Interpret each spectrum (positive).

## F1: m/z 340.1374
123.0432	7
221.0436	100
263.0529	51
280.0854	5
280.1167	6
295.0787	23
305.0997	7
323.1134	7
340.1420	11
C16H22NO7+; most likely C16H18O7 as [M+NH4]+. No structure assigned. Confidence 0.92. It comes off at 3.0 min.
Peak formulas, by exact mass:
305.0997: C16H17O6+ loss of H2O + NH3
280.1167: C14H18NO5+ loss of C2H4O2
263.0529: C13H11O6+ loss of C3H11NO
221.0436: C11H9O5+ loss of C5H13NO2
123.0432: C7H7O2+

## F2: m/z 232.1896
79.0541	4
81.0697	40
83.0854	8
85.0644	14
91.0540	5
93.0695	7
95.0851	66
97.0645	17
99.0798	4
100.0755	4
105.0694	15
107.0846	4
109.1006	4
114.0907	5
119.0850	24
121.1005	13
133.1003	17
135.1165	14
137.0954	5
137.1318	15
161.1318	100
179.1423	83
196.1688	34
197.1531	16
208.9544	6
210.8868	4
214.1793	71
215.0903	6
Composition C12H26NO3+; not identified further. Confidence 0.97. It comes off at 4.3 min.
Peak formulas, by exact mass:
214.1793: C12H24NO2+ loss of H2O
197.1531: C12H21O2+ loss of H2O + NH3
196.1688: C12H22NO+ loss of 2 H2O
179.1423: C12H19O+ loss of 2 H2O + NH3
161.1318: C12H17+ loss of H9NO3
137.1318: C10H17+ loss of C2H9NO3
137.0954: C9H13O+ loss of C3H13NO2
135.1165: C10H15+ loss of C2H11NO3
133.1003: C10H13+ loss of C2H13NO3
121.1005: C9H13+ loss of C3H13NO3
119.0850: C9H11+ loss of C3H15NO3
114.0907: C6H12NO+ loss of C6H14O2
107.0846: C8H11+ loss of C4H15NO3
105.0694: C8H9+ loss of C4H17NO3
100.0755: C5H10NO+ loss of C7H16O2
97.0645: C6H9O+ loss of C6H17NO2
95.0851: C7H11+ loss of C5H15NO3
93.0695: C7H9+ loss of C5H17NO3
91.0540: C7H7+ loss of C5H19NO3
85.0644: C5H9O+ loss of C7H17NO2
83.0854: C6H11+ loss of C6H15NO3
81.0697: C6H9+ loss of C6H17NO3
79.0541: C6H7+ loss of C6H19NO3

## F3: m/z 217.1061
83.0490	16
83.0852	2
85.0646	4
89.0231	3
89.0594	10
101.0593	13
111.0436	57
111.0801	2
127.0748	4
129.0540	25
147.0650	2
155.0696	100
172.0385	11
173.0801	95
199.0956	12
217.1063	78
Composition C10H17O5+; not identified further. Confidence 0.99. It comes off at 4.6 min.
Peak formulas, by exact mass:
217.1063: precursor
199.0956: C10H15O4+ loss of H2O
173.0801: C8H13O4+ loss of C2H4O
155.0696: C8H11O3+ loss of C2H6O2
129.0540: C6H9O3+ loss of C4H8O2
111.0436: C6H7O2+ loss of C4H10O3
101.0593: C5H9O2+ loss of C5H8O3
89.0594: C4H9O2+ loss of C6H8O3
83.0490: C5H7O+ loss of C5H10O4

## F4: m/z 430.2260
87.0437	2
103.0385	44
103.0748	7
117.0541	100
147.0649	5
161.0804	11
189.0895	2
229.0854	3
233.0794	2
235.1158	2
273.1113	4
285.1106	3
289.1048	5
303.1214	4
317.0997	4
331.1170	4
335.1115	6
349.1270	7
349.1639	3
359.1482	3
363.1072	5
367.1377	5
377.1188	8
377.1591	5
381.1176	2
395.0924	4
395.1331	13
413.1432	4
C17H36NO11+; most likely C17H32O11 as [M+NH4]+. No structure assigned. Likely class: Carboxylic acids and derivatives. Confidence 0.96. It comes off at 4.5 min.
Peak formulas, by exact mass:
161.0804: C7H13O4+
147.0649: C6H11O4+
117.0541: C5H9O3+
103.0748: C5H11O2+
103.0385: C4H7O3+
Structure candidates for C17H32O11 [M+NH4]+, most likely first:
44% COC(=O)COCCOCCOCCOCCOCCOCCOCC(=O)O
56% not listed

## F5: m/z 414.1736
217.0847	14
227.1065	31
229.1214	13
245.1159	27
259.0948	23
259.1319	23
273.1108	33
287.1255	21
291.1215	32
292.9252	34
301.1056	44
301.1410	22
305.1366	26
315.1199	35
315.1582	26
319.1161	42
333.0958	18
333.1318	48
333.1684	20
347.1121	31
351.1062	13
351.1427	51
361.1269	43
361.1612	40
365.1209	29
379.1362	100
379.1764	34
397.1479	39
C19H28NO9+; most likely C19H24O9 as [M+NH4]+. No structure assigned. Confidence 0.93. It comes off at 5.1 min.
Peak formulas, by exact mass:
397.1479: C19H25O9+ loss of NH3
379.1362: C19H23O8+ loss of H2O + NH3
365.1209: C18H21O8+ loss of CH7NO
361.1269: C19H21O7+ loss of 2 H2O + NH3
351.1427: C18H23O7+ loss of CH5NO2
351.1062: C17H19O8+ loss of C2H9NO
347.1121: C18H19O7+ loss of CH9NO2
333.1318: C18H21O6+ loss of CH7NO3
333.0958: C17H17O7+ loss of C2H11NO2
319.1161: C17H19O6+ loss of C2H9NO3
305.1366: C17H21O5+ loss of C2H7NO4
301.1056: C17H17O5+ loss of C2H11NO4
291.1215: C16H19O5+ loss of C3H9NO4
287.1255: C17H19O4+ loss of C2H9NO5
273.1108: C16H17O4+ loss of C3H11NO5
259.1319: C16H19O3+ loss of C3H9NO6
245.1159: C15H17O3+ loss of C4H11NO6
229.1214: C15H17O2+ loss of C4H11NO7
227.1065: C15H15O2+ loss of C4H13NO7
217.0847: C13H13O3+ loss of C6H15NO6

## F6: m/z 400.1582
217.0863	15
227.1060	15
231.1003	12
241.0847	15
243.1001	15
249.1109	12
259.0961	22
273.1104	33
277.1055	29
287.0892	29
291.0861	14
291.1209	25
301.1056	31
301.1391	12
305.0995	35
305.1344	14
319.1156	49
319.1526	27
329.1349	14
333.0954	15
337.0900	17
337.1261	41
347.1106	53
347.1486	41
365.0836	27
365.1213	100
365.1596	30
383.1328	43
C18H26NO9+; most likely C18H22O9 as [M+NH4]+. No structure assigned. Confidence 0.94. It comes off at 4.2 min.
Peak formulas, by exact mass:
383.1328: C18H23O9+ loss of NH3
365.1213: C18H21O8+ loss of H2O + NH3
347.1106: C18H19O7+ loss of 2 H2O + NH3
337.1261: C17H21O7+ loss of CH5NO2
337.0900: C16H17O8+ loss of C2H9NO
333.0954: C17H17O7+ loss of CH9NO2
319.1156: C17H19O6+ loss of CH7NO3
301.1056: C17H17O5+ loss of CH9NO4
291.1209: C16H19O5+ loss of C2H7NO4
287.0892: C16H15O5+ loss of C2H11NO4
277.1055: C15H17O5+ loss of C3H9NO4
273.1104: C16H17O4+ loss of C2H9NO5
259.0961: C15H15O4+ loss of C3H11NO5
249.1109: C14H17O4+ loss of C4H9NO5
243.1001: C15H15O3+ loss of C3H11NO6
241.0847: C15H13O3+ loss of C3H13NO6
231.1003: C14H15O3+ loss of C4H11NO6
227.1060: C15H15O2+ loss of C3H11NO7

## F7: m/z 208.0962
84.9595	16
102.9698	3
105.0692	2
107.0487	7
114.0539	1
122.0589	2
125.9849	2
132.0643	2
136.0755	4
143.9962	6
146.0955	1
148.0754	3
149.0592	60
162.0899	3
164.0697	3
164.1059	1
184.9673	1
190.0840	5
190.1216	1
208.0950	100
Composition C11H14NO3+; not identified further. Confidence 0.98. It comes off at 0.7 min.
Peak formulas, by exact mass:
208.0950: precursor
164.0697: C9H10NO2+ loss of C2H4O
162.0899: C10H12NO+ loss of CH2O2
149.0592: C9H9O2+ loss of C2H5NO
148.0754: C9H10NO+ loss of C2H4O2
136.0755: C8H10NO+ loss of C3H4O2
107.0487: C7H7O+ loss of C4H7NO2

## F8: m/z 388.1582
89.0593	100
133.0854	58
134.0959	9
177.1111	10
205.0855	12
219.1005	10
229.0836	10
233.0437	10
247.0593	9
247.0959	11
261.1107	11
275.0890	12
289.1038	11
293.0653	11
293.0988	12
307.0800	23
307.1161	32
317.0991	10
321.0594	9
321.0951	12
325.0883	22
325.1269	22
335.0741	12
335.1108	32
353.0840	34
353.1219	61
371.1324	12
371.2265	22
C17H26NO9+; most likely C17H22O9 as [M+NH4]+. No structure assigned. Confidence 0.96. It comes off at 3.5 min.
Peak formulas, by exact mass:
371.1324: C17H23O9+ loss of NH3
353.1219: C17H21O8+ loss of H2O + NH3
335.1108: C17H19O7+ loss of 2 H2O + NH3
325.1269: C16H21O7+ loss of CH5NO2
321.0951: C16H17O7+ loss of CH9NO2
307.1161: C16H19O6+ loss of CH7NO3
307.0800: C15H15O7+ loss of C2H11NO2
293.0653: C14H13O7+ loss of C3H13NO2
261.1107: C15H17O4+ loss of C2H9NO5
247.0959: C14H15O4+ loss of C3H11NO5
219.1005: C13H15O3+ loss of C4H11NO6
205.0855: C12H13O3+ loss of C5H13NO6
177.1111: C8H17O4+
133.0854: C6H13O3+
89.0593: C4H9O2+

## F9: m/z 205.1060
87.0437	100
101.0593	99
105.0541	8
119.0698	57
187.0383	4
C9H17O5+; most likely C9H16O5 as [M+H]+. No structure assigned. Confidence 0.99. It comes off at 4.4 min.
Peak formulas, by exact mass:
119.0698: C5H11O3+ loss of C4H6O2
105.0541: C4H9O3+ loss of C5H8O2
101.0593: C5H9O2+ loss of C4H8O3
87.0437: C4H7O2+ loss of C5H10O3

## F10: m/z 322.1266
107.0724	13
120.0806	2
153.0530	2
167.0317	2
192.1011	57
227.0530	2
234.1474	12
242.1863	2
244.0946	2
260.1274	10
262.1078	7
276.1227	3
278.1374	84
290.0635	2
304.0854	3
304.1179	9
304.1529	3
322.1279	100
Composition C16H20NO6+; not identified further. Confidence 0.99. It comes off at 1.2 min.
Peak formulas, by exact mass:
322.1279: precursor
278.1374: C15H20NO4+ loss of CO2
260.1274: C15H18NO3+ loss of CH2O3
234.1474: C14H20NO2+ loss of C2O4
192.1011: C11H14NO2+ loss of C5H6O4
107.0724: C7H9N+•

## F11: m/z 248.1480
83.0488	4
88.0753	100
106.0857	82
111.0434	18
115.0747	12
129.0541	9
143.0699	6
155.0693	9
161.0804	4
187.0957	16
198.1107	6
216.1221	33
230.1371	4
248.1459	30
C11H22NO5+; most likely C11H21NO5 as [M+H]+. No structure assigned. Confidence 1.00. It comes off at 3.0 min.
Peak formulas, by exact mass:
248.1459: precursor
230.1371: C11H20NO4+ loss of H2O
216.1221: C10H18NO4+ loss of CH4O
198.1107: C10H16NO3+ loss of CH6O2
187.0957: C9H15O4+ loss of C2H7NO
161.0804: C7H13O4+ loss of C4H9NO
155.0693: C8H11O3+ loss of C3H11NO2
143.0699: C7H11O3+ loss of C4H11NO2
129.0541: C6H9O3+ loss of C5H13NO2
115.0747: C6H11O2+ loss of C5H11NO3
111.0434: C6H7O2+ loss of C5H15NO3
106.0857: C4H12NO2+ loss of C7H10O3
88.0753: C4H10NO+ loss of C7H12O4
Structure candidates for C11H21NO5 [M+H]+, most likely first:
8% 7-[bis(2-hydroxyethyl)amino]-7-oxoheptanoic acid, O=C(O)CCCCCC(=O)N(CCO)CCO
6% O=C(O)CCCCCC(=O)OCCNCCO (in silico)
86% not listed

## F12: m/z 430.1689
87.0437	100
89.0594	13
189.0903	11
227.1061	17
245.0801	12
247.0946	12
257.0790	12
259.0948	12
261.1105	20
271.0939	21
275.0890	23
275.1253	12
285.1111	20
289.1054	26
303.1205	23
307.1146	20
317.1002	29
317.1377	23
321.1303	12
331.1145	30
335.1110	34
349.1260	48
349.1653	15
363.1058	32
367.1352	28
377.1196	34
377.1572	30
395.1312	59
C19H28NO10+; most likely C19H24O10 as [M+NH4]+. No structure assigned. Confidence 0.94. It comes off at 4.5 min.
Peak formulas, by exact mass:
395.1312: C19H23O9+ loss of H2O + NH3
363.1058: C18H19O8+ loss of CH9NO2
349.1260: C18H21O7+ loss of CH7NO3
335.1110: C17H19O7+ loss of C2H9NO3
317.1377: C18H21O5+ loss of CH7NO5
317.1002: C17H17O6+ loss of C2H11NO4
303.1205: C17H19O5+ loss of C2H9NO5
289.1054: C16H17O5+ loss of C3H11NO5
285.1111: C17H17O4+ loss of C2H11NO6
261.1105: C15H17O4+ loss of C4H11NO6
247.0946: C14H15O4+ loss of C5H13NO6
227.1061: C15H15O2+
189.0903: C12H13O2+
89.0594: C4H9O2+
87.0437: C4H7O2+

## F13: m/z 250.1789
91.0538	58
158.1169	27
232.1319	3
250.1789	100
C15H24NO2+; most likely C15H24NO2 as [M]+. No structure assigned. Confidence 0.91. It comes off at 3.7 min.
Peak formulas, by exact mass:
250.1789: precursor
158.1169: C8H16NO2+ loss of C7H8
91.0538: C7H7+ loss of C8H17NO2
Structure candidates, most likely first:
21% C[N+](C)(CCCCCC(=O)O)Cc1ccccc1 as [M]+ (in silico)
3% 8-(benzylamino)octanoic acid, O=C(O)CCCCCCCNCc1ccccc1 as [M+H]+
76% not listed

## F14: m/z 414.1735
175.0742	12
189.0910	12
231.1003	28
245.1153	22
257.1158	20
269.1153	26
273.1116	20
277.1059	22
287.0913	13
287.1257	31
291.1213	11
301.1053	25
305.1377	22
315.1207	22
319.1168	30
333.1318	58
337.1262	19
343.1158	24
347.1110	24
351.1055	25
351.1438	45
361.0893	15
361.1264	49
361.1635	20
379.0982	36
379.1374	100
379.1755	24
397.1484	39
C19H28NO9+; most likely C19H24O9 as [M+NH4]+. No structure assigned. Confidence 0.95. It comes off at 4.5 min.
Peak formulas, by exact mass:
397.1484: C19H25O9+ loss of NH3
379.1374: C19H23O8+ loss of H2O + NH3
361.1264: C19H21O7+ loss of 2 H2O + NH3
351.1055: C17H19O8+ loss of C2H9NO
347.1110: C18H19O7+ loss of CH9NO2
343.1158: C19H19O6+ loss of H9NO3
337.1262: C17H21O7+ loss of C2H7NO2
333.1318: C18H21O6+ loss of CH7NO3
319.1168: C17H19O6+ loss of C2H9NO3
315.1207: C18H19O5+ loss of CH9NO4
305.1377: C17H21O5+ loss of C2H7NO4
301.1053: C17H17O5+ loss of C2H11NO4
291.1213: C16H19O5+ loss of C3H9NO4
287.1257: C17H19O4+ loss of C2H9NO5
277.1059: C15H17O5+ loss of C4H11NO4
273.1116: C16H17O4+ loss of C3H11NO5
269.1153: C17H17O3+ loss of C2H11NO6
257.1158: C16H17O3+ loss of C3H11NO6
245.1153: C15H17O3+ loss of C4H11NO6
231.1003: C14H15O3+ loss of C5H13NO6
189.0910: C12H13O2+
175.0742: C11H11O2+

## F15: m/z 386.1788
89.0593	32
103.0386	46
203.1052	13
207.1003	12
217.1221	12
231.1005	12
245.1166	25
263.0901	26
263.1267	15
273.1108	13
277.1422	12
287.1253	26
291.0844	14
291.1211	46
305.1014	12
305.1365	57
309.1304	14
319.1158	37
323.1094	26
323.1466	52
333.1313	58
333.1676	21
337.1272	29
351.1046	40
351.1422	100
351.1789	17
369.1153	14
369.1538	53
C18H28NO8+; most likely C18H24O8 as [M+NH4]+. No structure assigned. Confidence 0.96. It comes off at 5.1 min.
Peak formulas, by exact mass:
369.1538: C18H25O8+ loss of NH3
351.1422: C18H23O7+ loss of H2O + NH3
337.1272: C17H21O7+ loss of CH7NO
333.1313: C18H21O6+ loss of 2 H2O + NH3
323.1466: C17H23O6+ loss of CH5NO2
319.1158: C17H19O6+ loss of CH9NO2
305.1365: C17H21O5+ loss of CH7NO3
305.1014: C16H17O6+ loss of C2H11NO2
291.1211: C16H19O5+ loss of C2H9NO3
291.0844: C15H15O6+ loss of C3H13NO2
277.1422: C16H21O4+ loss of C2H7NO4
273.1108: C16H17O4+ loss of C2H11NO4
263.1267: C15H19O4+ loss of C3H9NO4
245.1166: C15H17O3+ loss of C3H11NO5
217.1221: C14H17O2+ loss of C4H11NO6
207.1003: C12H15O3+ loss of C6H13NO5
203.1052: C13H15O2+ loss of C5H13NO6
103.0386: C4H7O3+
89.0593: C4H9O2+

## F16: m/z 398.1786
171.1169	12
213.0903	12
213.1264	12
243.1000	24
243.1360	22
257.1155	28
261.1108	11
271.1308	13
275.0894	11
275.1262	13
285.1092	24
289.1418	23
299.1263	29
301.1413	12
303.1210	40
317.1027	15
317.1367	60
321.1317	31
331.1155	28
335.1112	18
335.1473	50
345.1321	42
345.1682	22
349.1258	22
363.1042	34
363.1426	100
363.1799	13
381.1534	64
C19H28NO8+; most likely C19H24O8 as [M+NH4]+. No structure assigned. Confidence 0.95. It comes off at 5.0 min.
Peak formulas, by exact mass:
381.1534: C19H25O8+ loss of NH3
363.1426: C19H23O7+ loss of H2O + NH3
349.1258: C18H21O7+ loss of CH7NO
345.1321: C19H21O6+ loss of 2 H2O + NH3
335.1473: C18H23O6+ loss of CH5NO2
335.1112: C17H19O7+ loss of C2H9NO
331.1155: C18H19O6+ loss of CH9NO2
321.1317: C17H21O6+ loss of C2H7NO2
317.1367: C18H21O5+ loss of CH7NO3
303.1210: C17H19O5+ loss of C2H9NO3
301.1413: C18H21O4+ loss of CH7NO4
299.1263: C18H19O4+ loss of CH9NO4
289.1418: C17H21O4+ loss of C2H7NO4
275.1262: C16H19O4+ loss of C3H9NO4
271.1308: C17H19O3+ loss of C2H9NO5
261.1108: C15H17O4+ loss of C4H11NO4
257.1155: C16H17O3+ loss of C3H11NO5
243.1360: C16H19O2+ loss of C3H9NO6
213.1264: C15H17O+ loss of C4H11NO7
213.0903: C14H13O2+ loss of C5H15NO6
171.1169: C13H15+

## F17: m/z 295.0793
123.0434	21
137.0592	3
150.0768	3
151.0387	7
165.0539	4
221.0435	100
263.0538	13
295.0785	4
Composition C14H15O7+; not identified further. Confidence 0.94. It comes off at 3.0 min.
Peak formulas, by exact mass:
295.0785: precursor
263.0538: C13H11O6+ loss of CH4O
221.0435: C11H9O5+ loss of C3H6O2
151.0387: C8H7O3+ loss of C6H8O4
123.0434: C7H7O2+ loss of C7H8O5

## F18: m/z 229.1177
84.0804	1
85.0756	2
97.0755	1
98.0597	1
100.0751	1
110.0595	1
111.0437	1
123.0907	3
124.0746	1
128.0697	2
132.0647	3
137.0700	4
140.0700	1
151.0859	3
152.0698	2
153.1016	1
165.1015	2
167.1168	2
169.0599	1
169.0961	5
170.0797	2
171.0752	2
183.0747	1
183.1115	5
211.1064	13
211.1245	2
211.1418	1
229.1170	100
Tentative composition C10H17N2O4+. Confidence 0.84. It comes off at 0.7 min.
Peak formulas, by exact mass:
229.1170: precursor
211.1064: C10H15N2O3+ loss of H2O
183.1115: C9H15N2O2+ loss of CH2O2
183.0747: C8H11N2O3+ loss of C2H6O
171.0752: C7H11N2O3+ loss of C3H6O
170.0797: C8H12NO3+ loss of C2H5NO
169.0961: C8H13N2O2+ loss of C2H4O2
169.0599: C7H9N2O3+ loss of C3H8O
167.1168: C9H15N2O+ loss of CH2O3
165.1015: C9H13N2O+ loss of CH2O2 + H2O
153.1016: C8H13N2O+ loss of C2H4O3
152.0698: C8H10NO2+ loss of C2H7NO2
151.0859: C8H11N2O+ loss of C2H6O3
140.0700: C7H10NO2+ loss of C3H7NO2
137.0700: C7H9N2O+ loss of C3H8O3
132.0647: C5H10NO3+ loss of C5H7NO
128.0697: C6H10NO2+ loss of C4H7NO2
124.0746: C7H10NO+ loss of C3H7NO3
123.0907: C7H11N2+ loss of C3H6O4
111.0437: C6H7O2+ loss of C4H10N2O2
110.0595: C6H8NO+ loss of C4H9NO3
100.0751: C5H10NO+ loss of C5H7NO3
98.0597: C5H8NO+ loss of C5H9NO3
97.0755: C5H9N2+ loss of C5H8O4
85.0756: C4H9N2+ loss of C6H8O4
84.0804: C5H10N+ loss of C5H7NO4
Structure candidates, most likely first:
14% 2,4-diacetamido-2,4,6-trideoxy-altrose, CC(=O)NC1C(C)OC(O)C(NC(C)=O)C1O as [M+H-H2O]+
5% Ophiocoramide, COC(C)C1NC(=O)C2(O)CCCN2C1=O as [M+H]+
81% not listed

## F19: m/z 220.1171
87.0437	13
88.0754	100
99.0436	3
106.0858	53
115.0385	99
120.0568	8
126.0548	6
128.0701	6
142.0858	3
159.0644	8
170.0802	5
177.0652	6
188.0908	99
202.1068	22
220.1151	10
C9H18NO5+; most likely C9H17NO5 as [M+H]+. No structure assigned. Likely class: Fatty Acyls. Confidence 0.99. It comes off at 1.2 min.
Peak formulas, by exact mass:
220.1151: precursor
202.1068: C9H16NO4+ loss of H2O
188.0908: C8H14NO4+ loss of CH4O
170.0802: C8H12NO3+ loss of CH6O2
159.0644: C7H11O4+ loss of C2H7NO
128.0701: C6H10NO2+ loss of C3H8O3
126.0548: C6H8NO2+ loss of C3H10O3
115.0385: C5H7O3+ loss of C4H11NO2
106.0858: C4H12NO2+ loss of C5H6O3
88.0754: C4H10NO+ loss of C5H8O4
87.0437: C4H7O2+ loss of C5H11NO3
Structure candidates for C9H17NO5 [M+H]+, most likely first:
41% methyl 4-[bis(2-hydroxyethyl)amino]-4-oxobutanoate, COC(=O)CCC(=O)N(CCO)CCO
59% not listed

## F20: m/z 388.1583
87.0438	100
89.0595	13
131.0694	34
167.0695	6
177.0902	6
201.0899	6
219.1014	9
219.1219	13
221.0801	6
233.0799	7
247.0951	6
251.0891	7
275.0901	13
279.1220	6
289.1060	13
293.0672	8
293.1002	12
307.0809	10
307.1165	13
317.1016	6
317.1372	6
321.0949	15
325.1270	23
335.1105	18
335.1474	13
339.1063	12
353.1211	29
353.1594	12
C17H26NO9+; most likely C17H22O9 as [M+NH4]+. No structure assigned. Confidence 0.93. It comes off at 4.3 min.
Peak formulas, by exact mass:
353.1211: C17H21O8+ loss of H2O + NH3
339.1063: C16H19O8+ loss of CH7NO
335.1105: C17H19O7+ loss of 2 H2O + NH3
325.1270: C16H21O7+ loss of CH5NO2
321.0949: C16H17O7+ loss of CH9NO2
317.1016: C17H17O6+ loss of H9NO3
307.1165: C16H19O6+ loss of CH7NO3
307.0809: C15H15O7+ loss of C2H11NO2
293.1002: C15H17O6+ loss of C2H9NO3
289.1060: C16H17O5+ loss of CH9NO4
279.1220: C15H19O5+ loss of C2H7NO4
275.0901: C15H15O5+ loss of C2H11NO4
247.0951: C14H15O4+ loss of C3H11NO5
221.0801: C12H13O4+ loss of C5H13NO5
219.1219: C10H19O5+ loss of C7H7NO4
219.1014: C13H15O3+ loss of C4H11NO6
201.0899: C13H13O2+ loss of C4H13NO7
177.0902: C11H13O2+
167.0695: C9H11O3+
131.0694: C6H11O3+
89.0595: C4H9O2+
87.0438: C4H7O2+

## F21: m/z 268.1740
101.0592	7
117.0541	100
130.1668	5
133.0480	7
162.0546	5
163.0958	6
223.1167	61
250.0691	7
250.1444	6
C11H26NO6+; most likely C11H22O6 as [M+NH4]+. No structure assigned. Confidence 0.91. It comes off at 2.7 min.
Peak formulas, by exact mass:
223.1167: C9H19O6+ loss of C2H7N
163.0958: C7H15O4+ loss of C4H11NO2
133.0480: C5H9O4+ loss of C6H17NO2
117.0541: C5H9O3+ loss of C6H17NO3
101.0592: C5H9O2+ loss of C6H17NO4

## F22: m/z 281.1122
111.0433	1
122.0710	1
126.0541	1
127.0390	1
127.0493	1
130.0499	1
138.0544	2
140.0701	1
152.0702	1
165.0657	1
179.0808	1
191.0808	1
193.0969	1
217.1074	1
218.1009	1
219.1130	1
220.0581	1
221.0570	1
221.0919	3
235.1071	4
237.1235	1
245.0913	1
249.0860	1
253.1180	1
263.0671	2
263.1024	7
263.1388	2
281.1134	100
Composition C13H17N2O5+; not identified further. Confidence 0.98. It comes off at 0.7 min.
Peak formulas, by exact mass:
281.1134: precursor
263.1024: C13H15N2O4+ loss of H2O
253.1180: C12H17N2O4+ loss of CO
249.0860: C12H13N2O4+ loss of CH4O
245.0913: C13H13N2O3+ loss of 2 H2O
235.1071: C12H15N2O3+ loss of CH2O2
221.0919: C11H13N2O3+ loss of C2H4O2
193.0969: C10H13N2O2+ loss of C3H4O3
191.0808: C10H11N2O2+ loss of C3H6O3
179.0808: C9H11N2O2+ loss of C4H6O3
165.0657: C8H9N2O2+ loss of C5H8O3
152.0702: C8H10NO2+ loss of C5H7NO3
140.0701: C7H10NO2+ loss of C6H7NO3
138.0544: C7H8NO2+ loss of C6H9NO3
130.0499: C5H8NO3+ loss of C8H9NO2
127.0493: C5H7N2O2+ loss of C8H10O3
127.0390: C6H7O3+ loss of C7H10N2O2
126.0541: C6H8NO2+ loss of C7H9NO3
111.0433: C6H7O2+ loss of C7H10N2O3

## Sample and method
Source given for the study: environmental samples
Instrument: Q Exactive
Study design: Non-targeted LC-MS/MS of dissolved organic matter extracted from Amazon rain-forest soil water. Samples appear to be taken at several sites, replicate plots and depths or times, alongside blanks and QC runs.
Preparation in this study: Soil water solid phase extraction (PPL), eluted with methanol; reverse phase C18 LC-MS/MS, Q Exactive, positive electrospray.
Setting: Amazon rain-forest soil
Method: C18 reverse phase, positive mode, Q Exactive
Material: soil dissolved organic matter
Extract: solid phase extraction (PPL), methanol
Title: Soil DOM
MassIVE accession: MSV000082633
